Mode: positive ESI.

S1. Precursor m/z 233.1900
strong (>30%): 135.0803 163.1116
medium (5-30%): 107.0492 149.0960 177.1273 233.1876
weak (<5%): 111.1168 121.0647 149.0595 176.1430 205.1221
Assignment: The ion is C16H25O+. Estimated probability 1.00. Eluted at 944 s.
Ranked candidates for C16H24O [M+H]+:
6-ethoxy-1,1,4,4-tetramethyl-2,3-dihydronaphthalene, CCOc1ccc2c(c1)C(C)(C)CCC2(C)C 6%
3-ethyl-5,5,8,8-tetramethyl-6,7-dihydronaphthalen-2-ol, CCc1cc2c(cc1O)C(C)(C)CCC2(C)C 5%
not listed 89%
Fragment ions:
107.0492 = C7H7O+
135.0803 = C9H11O+ (C7H14 lost)
149.0960 = C10H13O+ (C6H12 lost)
163.1116 = C11H15O+ (C5H10 lost)
177.1273 = C12H17O+ (C4H8 lost)
233.1876 = C16H25O+ precursor

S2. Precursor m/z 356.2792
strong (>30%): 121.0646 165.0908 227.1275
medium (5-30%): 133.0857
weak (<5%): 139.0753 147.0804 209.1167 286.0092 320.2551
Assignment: The ion is C20H38NO4+. Estimated probability 1.00. Eluted at 946 s.
Fragment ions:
121.0646 = C8H9O+
139.0753 = C8H11O2+
165.0908 = C10H13O2+
227.1275 = C12H19O4+

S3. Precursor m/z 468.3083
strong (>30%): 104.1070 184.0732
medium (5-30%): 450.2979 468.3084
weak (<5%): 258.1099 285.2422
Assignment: LPC 14:0, C22H46NO7P, [M+H]+; lysophosphatidylcholine by its class-specific fragments. Eluted at 903 s.
Fragment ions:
104.1070 = C5H14NO+
184.0732 = C5H15NO4P+
450.2979 = C22H45NO6P+ (H2O lost)
468.3084 = C22H47NO7P+ precursor

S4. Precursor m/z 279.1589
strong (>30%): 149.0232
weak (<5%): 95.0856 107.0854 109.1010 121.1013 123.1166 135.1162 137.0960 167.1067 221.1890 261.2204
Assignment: Formula C16H22O4, ion [M+H]+. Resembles Dibutyl phthalate (CCCCOC(=O)c1ccccc1C(=O)OCCCC) but not peak for peak; possibly an isomer. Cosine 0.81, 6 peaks. Eluted at 937 s.
Fragment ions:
95.0856 = C7H11+
109.1010 = C8H13+
121.1013 = C9H13+
123.1166 = C9H15+
135.1162 = C10H15+
137.0960 = C9H13O+
149.0232 = C8H5O3+

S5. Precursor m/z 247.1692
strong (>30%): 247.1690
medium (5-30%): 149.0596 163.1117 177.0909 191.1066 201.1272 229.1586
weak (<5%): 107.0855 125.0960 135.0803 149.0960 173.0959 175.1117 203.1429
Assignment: Likely formula C16H22O2 ([M+H]+, ion C16H23O2+). Estimated probability 0.94. Eluted at 954 s.
Fragment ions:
107.0855 = C8H11+
125.0960 = C8H13O+
135.0803 = C9H11O+
149.0596 = C9H9O2+ (C7H14 lost)
149.0960 = C10H13O+ (C6H10O lost)
163.1117 = C11H15O+ (C5H8O lost)
173.0959 = C12H13O+ (C4H10O lost)
175.1117 = C12H15O+ (C4H8O lost)
177.0909 = C11H13O2+ (C5H10 lost)
191.1066 = C12H15O2+ (C4H8 lost)
201.1272 = C14H17O+ (C2H6O lost)
203.1429 = C14H19O+ (C2H4O lost)
229.1586 = C16H21O+ (H2O lost)
247.1690 = C16H23O2+ precursor

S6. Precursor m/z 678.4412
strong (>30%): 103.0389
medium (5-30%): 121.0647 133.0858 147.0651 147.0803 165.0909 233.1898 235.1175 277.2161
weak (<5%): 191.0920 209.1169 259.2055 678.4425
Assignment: Likely formula C34H60O12 ([M+NH4]+, ion C34H64NO12+). Estimated probability 0.99. Eluted at 945 s.
Ranked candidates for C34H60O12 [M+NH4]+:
CC(C)(C)CC(C)(C)c1ccc(OCCOCCOCCOCCOCCOCCOCCOCCOCCOCC(=O)O)cc1 (in silico) 14%
CCCCCCCCc1ccc(OCCOCCOCCOCCOCCOCCOCCOCCOCCOCC(=O)O)cc1 14%
not listed 72%
Fragment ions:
103.0389 = C4H7O3+
121.0647 = C8H9O+
133.0858 = C6H13O3+
147.0651 = C6H11O4+
147.0803 = C10H11O+
165.0909 = C10H13O2+
233.1898 = C16H25O+
235.1175 = C10H19O6+
277.2161 = C18H29O2+
678.4425 = C34H64NO12+ precursor

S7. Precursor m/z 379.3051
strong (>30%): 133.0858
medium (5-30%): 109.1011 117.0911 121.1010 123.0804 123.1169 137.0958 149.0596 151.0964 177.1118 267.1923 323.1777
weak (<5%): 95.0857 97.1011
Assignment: Likely formula C20H42O6 ([M+H]+, ion C20H43O6+). Estimated probability 0.99. Eluted at 905 s.
Ranked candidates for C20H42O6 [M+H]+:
2-[2-[2-[2-(2-decoxyethoxy)ethoxy]ethoxy]ethoxy]ethanol, CCCCCCCCCCOCCOCCOCCOCCOCCO 38%
CCCCCCC(C)CCOCCOCCOCCOCCOCCO 3%
not listed 59%
Fragment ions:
95.0857 = C7H11+
97.1011 = C7H13+
109.1011 = C8H13+
117.0911 = C6H13O2+
121.1010 = C9H13+
123.0804 = C8H11O+
123.1169 = C9H15+
133.0858 = C6H13O3+
137.0958 = C9H13O+
151.0964 = C6H15O4+
177.1118 = C8H17O4+

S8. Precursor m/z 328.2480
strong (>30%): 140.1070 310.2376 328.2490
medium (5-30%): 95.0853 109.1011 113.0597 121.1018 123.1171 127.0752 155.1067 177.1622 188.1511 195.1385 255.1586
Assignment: Likely formula C18H33NO4 ([M+H]+, ion C18H34NO4+). Estimated probability 0.73. Eluted at 889 s.
Fragment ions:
95.0853 = C7H11+
109.1011 = C8H13+
113.0597 = C6H9O2+
121.1018 = C9H13+
123.1171 = C9H15+
127.0752 = C7H11O2+
140.1070 = C8H14NO+
155.1067 = C9H15O2+
195.1385 = C12H19O2+
255.1586 = C14H23O4+ (C4H11N lost)
310.2376 = C18H32NO3+ (H2O lost)
328.2490 = C18H34NO4+ precursor

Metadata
Sample origin: Homo sapiens
Acquired on: LTQ Orbitrap Velos
Sample metadata: method: lipidomics LC-MS/MS positive mode, HSS T3 column, LTQ Orbitrap Velos; treatment: icMERS-CoV infection; material: primary human airway epithelial cells; time: 48 h
Study: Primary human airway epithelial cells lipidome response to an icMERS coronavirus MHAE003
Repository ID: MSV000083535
